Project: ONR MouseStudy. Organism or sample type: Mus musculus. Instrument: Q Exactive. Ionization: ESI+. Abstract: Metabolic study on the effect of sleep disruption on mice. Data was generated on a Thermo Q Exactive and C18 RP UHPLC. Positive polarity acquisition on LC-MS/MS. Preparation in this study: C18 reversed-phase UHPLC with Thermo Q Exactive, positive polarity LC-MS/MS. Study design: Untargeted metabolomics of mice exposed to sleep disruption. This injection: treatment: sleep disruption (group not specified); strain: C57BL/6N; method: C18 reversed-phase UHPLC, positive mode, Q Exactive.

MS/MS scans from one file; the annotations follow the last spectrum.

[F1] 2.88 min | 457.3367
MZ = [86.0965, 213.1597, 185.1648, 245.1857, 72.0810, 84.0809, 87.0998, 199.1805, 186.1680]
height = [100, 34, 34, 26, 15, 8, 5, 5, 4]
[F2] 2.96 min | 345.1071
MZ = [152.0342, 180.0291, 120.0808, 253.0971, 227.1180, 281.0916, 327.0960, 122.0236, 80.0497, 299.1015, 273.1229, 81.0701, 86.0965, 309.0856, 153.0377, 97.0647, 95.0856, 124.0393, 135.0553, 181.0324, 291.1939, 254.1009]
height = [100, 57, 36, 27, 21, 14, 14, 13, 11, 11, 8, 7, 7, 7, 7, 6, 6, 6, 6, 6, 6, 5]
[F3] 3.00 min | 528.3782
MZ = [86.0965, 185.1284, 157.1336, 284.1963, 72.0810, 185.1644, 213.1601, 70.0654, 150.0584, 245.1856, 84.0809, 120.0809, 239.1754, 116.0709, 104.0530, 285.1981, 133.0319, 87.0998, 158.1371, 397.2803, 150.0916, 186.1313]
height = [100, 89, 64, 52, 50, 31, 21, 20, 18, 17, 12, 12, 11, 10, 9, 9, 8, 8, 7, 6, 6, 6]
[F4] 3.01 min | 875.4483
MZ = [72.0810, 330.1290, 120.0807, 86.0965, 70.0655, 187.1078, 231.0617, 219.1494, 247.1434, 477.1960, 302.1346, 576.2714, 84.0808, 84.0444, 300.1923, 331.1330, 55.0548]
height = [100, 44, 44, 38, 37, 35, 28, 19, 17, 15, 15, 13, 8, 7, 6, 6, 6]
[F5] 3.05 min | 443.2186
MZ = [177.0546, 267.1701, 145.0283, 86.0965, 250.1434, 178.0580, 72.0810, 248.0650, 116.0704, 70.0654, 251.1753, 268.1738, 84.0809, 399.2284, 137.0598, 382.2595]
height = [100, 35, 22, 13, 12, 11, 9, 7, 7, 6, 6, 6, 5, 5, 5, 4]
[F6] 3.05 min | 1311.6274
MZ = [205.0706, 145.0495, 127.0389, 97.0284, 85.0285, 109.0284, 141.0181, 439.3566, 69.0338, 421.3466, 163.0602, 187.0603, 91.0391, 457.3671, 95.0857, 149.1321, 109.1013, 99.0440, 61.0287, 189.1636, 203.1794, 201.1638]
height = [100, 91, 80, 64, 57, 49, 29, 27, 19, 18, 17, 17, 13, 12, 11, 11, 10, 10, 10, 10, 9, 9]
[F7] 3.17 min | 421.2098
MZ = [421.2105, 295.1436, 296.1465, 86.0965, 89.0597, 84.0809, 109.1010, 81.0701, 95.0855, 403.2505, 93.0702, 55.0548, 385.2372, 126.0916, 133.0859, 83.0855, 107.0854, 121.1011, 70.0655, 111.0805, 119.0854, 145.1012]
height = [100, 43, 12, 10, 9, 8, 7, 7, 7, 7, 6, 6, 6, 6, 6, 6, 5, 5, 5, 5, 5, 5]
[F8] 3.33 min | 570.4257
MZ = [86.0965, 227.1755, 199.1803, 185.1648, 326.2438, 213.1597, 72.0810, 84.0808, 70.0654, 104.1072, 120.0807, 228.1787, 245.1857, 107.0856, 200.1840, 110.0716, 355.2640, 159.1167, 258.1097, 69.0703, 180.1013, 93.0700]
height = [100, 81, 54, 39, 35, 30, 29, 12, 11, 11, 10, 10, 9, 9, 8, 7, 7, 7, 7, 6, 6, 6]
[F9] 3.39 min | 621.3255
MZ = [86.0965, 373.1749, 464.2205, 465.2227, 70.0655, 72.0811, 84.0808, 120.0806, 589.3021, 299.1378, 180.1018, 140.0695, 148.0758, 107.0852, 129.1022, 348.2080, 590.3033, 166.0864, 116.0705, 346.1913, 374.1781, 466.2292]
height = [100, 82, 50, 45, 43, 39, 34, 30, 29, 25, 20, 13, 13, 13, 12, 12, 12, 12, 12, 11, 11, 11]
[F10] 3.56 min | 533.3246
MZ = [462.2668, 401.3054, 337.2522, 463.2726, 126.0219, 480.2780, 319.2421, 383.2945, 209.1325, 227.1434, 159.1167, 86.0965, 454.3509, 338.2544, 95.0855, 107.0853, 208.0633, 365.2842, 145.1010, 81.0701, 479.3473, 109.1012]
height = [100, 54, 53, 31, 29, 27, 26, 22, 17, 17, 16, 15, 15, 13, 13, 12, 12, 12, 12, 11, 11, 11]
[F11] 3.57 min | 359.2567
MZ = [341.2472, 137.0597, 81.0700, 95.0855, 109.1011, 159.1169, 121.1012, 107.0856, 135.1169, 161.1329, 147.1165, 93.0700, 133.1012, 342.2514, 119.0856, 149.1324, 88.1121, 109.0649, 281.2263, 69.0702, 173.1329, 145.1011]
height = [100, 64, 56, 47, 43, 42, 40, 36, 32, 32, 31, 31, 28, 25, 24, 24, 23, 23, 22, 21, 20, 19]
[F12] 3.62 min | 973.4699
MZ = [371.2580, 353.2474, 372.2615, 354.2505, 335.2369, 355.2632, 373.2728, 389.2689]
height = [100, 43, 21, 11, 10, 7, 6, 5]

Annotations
F1 (457.3367): Ion C23H45N4O5+, likely [M+H]+ of C23H44N4O5; structure open.
Fragment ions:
- 72.0810 C4H10N+
- 84.0809 C5H10N+
- 86.0965 C5H12N+
- 185.1648 C10H21N2O+
- 199.1805 C11H23N2O+
- 213.1597 C11H21N2O2+
- 245.1857 C12H25N2O3+
F2 (345.1071): Ion C17H17N2O6+, likely [M+H]+ of C17H16N2O6; structure open. Class: Carboxylic acids and derivatives.
Possible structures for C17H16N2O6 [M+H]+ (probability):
- 15% O=Cc1ccc(C(=O)O)n1CC(=O)NC(Cc1ccccc1)C(=O)O (in silico)
- 85% something else
Fragment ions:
- 80.0497 C5H6N+
- 81.0701 C6H9+
- 95.0856 C7H11+
- 97.0647 C6H9O+
- 120.0808 C8H10N+
- 122.0236 C6H4NO2+
- 124.0393 C6H6NO2+
- 135.0553 C7H7N2O+
- 152.0342 C7H6NO3+
- 180.0291 C8H6NO4+
- 227.1180 C14H15N2O+
- 253.0971 C15H13N2O2+ (loss of C2H4O4)
- 273.1229 C15H17N2O3+ (loss of C2O3)
- 281.0916 C16H13N2O3+ (loss of CH2O2 + H2O)
- 299.1015 C16H15N2O4+ (loss of CH2O2)
- 309.0856 C17H13N2O4+ (loss of 2 H2O)
- 327.0960 C17H15N2O5+ (loss of H2O)
F3 (528.3782): Ion C26H50N5O6+, likely [M+H]+ of C26H49N5O6; structure open. Class: Carboxylic acids and derivatives.
Fragment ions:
- 70.0654 C4H8N+
- 72.0810 C4H10N+
- 84.0809 C5H10N+
- 86.0965 C5H12N+
- 116.0709 C5H10NO2+
- 120.0809 C8H10N+
- 150.0916 C9H12NO+
- 157.1336 C8H17N2O+
- 185.1284 C9H17N2O2+
- 185.1644 C10H21N2O+
- 213.1601 C11H21N2O2+
- 239.1754 C13H23N2O2+
- 245.1856 C12H25N2O3+
- 284.1963 C14H26N3O3+
- 397.2803 C20H37N4O4+
F4 (875.4483): Ion C41H63N8O13+, likely [M+H]+ of C41H62N8O13; structure open. Class: Polypeptides.
Fragment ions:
- 55.0548 C4H7+
- 70.0655 C4H8N+
- 72.0810 C4H10N+
- 84.0444 C4H6NO+
- 84.0808 C5H10N+
- 86.0965 C5H12N+
- 120.0807 C8H10N+
- 187.1078 C8H15N2O3+
- 219.1494 C13H19N2O+
- 247.1434 C14H19N2O2+
- 576.2714 C32H38N3O7+
F5 (443.2186): The ion is C24H31N2O6+. Class: Cinnamic acids and derivatives.
Fragment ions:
- 70.0654 C4H8N+
- 72.0810 C4H10N+
- 84.0809 C5H10N+
- 86.0965 C5H12N+
- 116.0704 C5H10NO2+
- 137.0598 C8H9O2+
- 145.0283 C9H5O2+
- 177.0546 C10H9O3+
- 250.1434 C14H20NO3+
- 251.1753 C14H23N2O2+
- 267.1701 C14H23N2O3+
- 399.2284 C23H31N2O4+ (loss of CO2)
F6 (1311.6274): The ion is C61H99O30+.
Fragment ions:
- 61.0287 C2H5O2+
- 69.0338 C4H5O+
- 85.0285 C4H5O2+
- 91.0391 C3H7O3+
- 95.0857 C7H11+
- 97.0284 C5H5O2+
- 99.0440 C5H7O2+
- 109.0284 C6H5O2+
- 109.1013 C8H13+
- 127.0389 C6H7O3+
- 141.0181 C6H5O4+
- 145.0495 C6H9O4+
- 149.1321 C11H17+
- 163.0602 C6H11O5+
- 187.0603 C8H11O5+
- 189.1636 C14H21+
- 201.1638 C15H21+
- 203.1794 C15H23+
- 205.0706 C8H13O6+
- 421.3466 C30H45O+
- 439.3566 C30H47O2+
- 457.3671 C30H49O3+
F7 (421.2098): Ion C23H30N2NaO4+, likely [M+Na]+ of C23H30N2O4; structure open. Another ion of the same compound would help confirm this.
Fragment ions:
- 55.0548 C4H7+
- 70.0655 C4H8N+
- 81.0701 C6H9+
- 83.0855 C6H11+
- 84.0809 C5H10N+
- 86.0965 C5H12N+
- 93.0702 C7H9+
- 95.0855 C7H11+
- 107.0854 C8H11+
- 109.1010 C8H13+
- 111.0805 C7H11O+
- 119.0854 C9H11+
- 126.0916 C7H12NO+
- 145.1012 C11H13+
- 295.1436 C18H19N2O2+
- 421.2105 precursor
F8 (570.4257): Ion C29H56N5O6+, likely [M+H]+ of C29H55N5O6; structure open.
Fragment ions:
- 69.0703 C5H9+
- 70.0654 C4H8N+
- 72.0810 C4H10N+
- 84.0808 C5H10N+
- 86.0965 C5H12N+
- 93.0700 C7H9+
- 104.1072 C5H14NO+
- 107.0856 C8H11+
- 110.0716 C5H8N3+
- 120.0807 C8H10N+
- 159.1167 C12H15+
- 180.1013 C10H14NO2+
- 185.1648 C10H21N2O+
- 199.1803 C11H23N2O+
- 213.1597 C11H21N2O2+
- 227.1755 C12H23N2O2+
- 245.1857 C12H25N2O3+
- 326.2438 C17H32N3O3+
F9 (621.3255): Ion C34H45N4O7+, likely [M+H]+ of C34H44N4O7; structure open. Class: Tetrapyrroles and derivatives.
Possible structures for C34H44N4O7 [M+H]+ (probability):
- 11% CCC1=C(C)C(Cc2[nH]c(C=C3N=C(C=C4NC(=O)C(C)C4C(C)OC)C(C)=C3CCC(=O)O)c(CCC(=O)O)c2C)NC1=O (in silico)
- 89% something else
Fragment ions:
- 70.0655 C4H8N+
- 72.0811 C4H10N+
- 84.0808 C5H10N+
- 86.0965 C5H12N+
- 107.0852 C8H11+
- 116.0705 C5H10NO2+
- 120.0806 C8H10N+
- 129.1022 C6H13N2O+
- 140.0695 C5H8N4O+•
- 148.0758 C9H10NO+
- 166.0864 C9H12NO2+
- 180.1018 C10H14NO2+
- 299.1378 C17H19N2O3+
- 346.1913 C22H24N3O+
- 348.2080 C22H26N3O+
- 373.1749 C20H25N2O5+
- 589.3021 C33H41N4O6+ (loss of CH4O)
F10 (533.3246): Tentative: Taurocholic acid (C26H45NO7S, [M+NH4]+), CC(CCC(=O)NCCS(=O)(=O)O)C1CCC2C3C(O)CC4CC(O)CCC4(C)C3CC(O)C12C, or a close isomer. Belongs to Lipids and lipid-like molecules / Steroids and steroid derivatives.
Fragment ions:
- 81.0701 C6H9+
- 95.0855 C7H11+
- 107.0853 C8H11+
- 109.1012 C8H13+
- 126.0219 C2H8NO3S+
- 145.1010 C11H13+
- 159.1167 C12H15+
- 208.0633 C7H14NO4S+
- 227.1434 C16H19O+
- 462.2668 C26H40NO4S+ (loss of H9NO3)
- 480.2780 C26H42NO5S+ (loss of 2 H2O + NH3)
F11 (359.2567): The ion is C23H35O3+.
Possible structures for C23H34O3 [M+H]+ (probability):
- 11% CC12CCC(O)CC1CCC1C2CCC23CC4COC4C(=O)C2CCC13
- 5% CC12CCCCC1CCC1C2CC2OCC23C(C2COC(=O)C2)CCC13
- 84% something else
Fragment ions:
- 69.0702 C5H9+
- 81.0700 C6H9+
- 93.0700 C7H9+
- 95.0855 C7H11+
- 107.0856 C8H11+
- 109.0649 C7H9O+
- 109.1011 C8H13+
- 119.0856 C9H11+
- 135.1169 C10H15+
- 137.0597 C8H9O2+
- 145.1011 C11H13+
- 147.1165 C11H15+
- 149.1324 C11H17+
- 159.1169 C12H15+
- 161.1329 C12H17+
- 173.1329 C13H17+
- 281.2263 C21H29+ (loss of C2H6O3)
- 341.2472 C23H33O2+ (loss of H2O)
F12 (973.4699): The ion is C48H77O16S2+. Class: Steroids and steroid derivatives. Another ion of the same compound would help confirm this.
Fragment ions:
- 335.2369 C24H31O+
- 353.2474 C24H33O2+
- 355.2632 C24H35O2+
- 371.2580 C24H35O3+
- 373.2728 C24H37O3+
- 389.2689 C24H37O4+
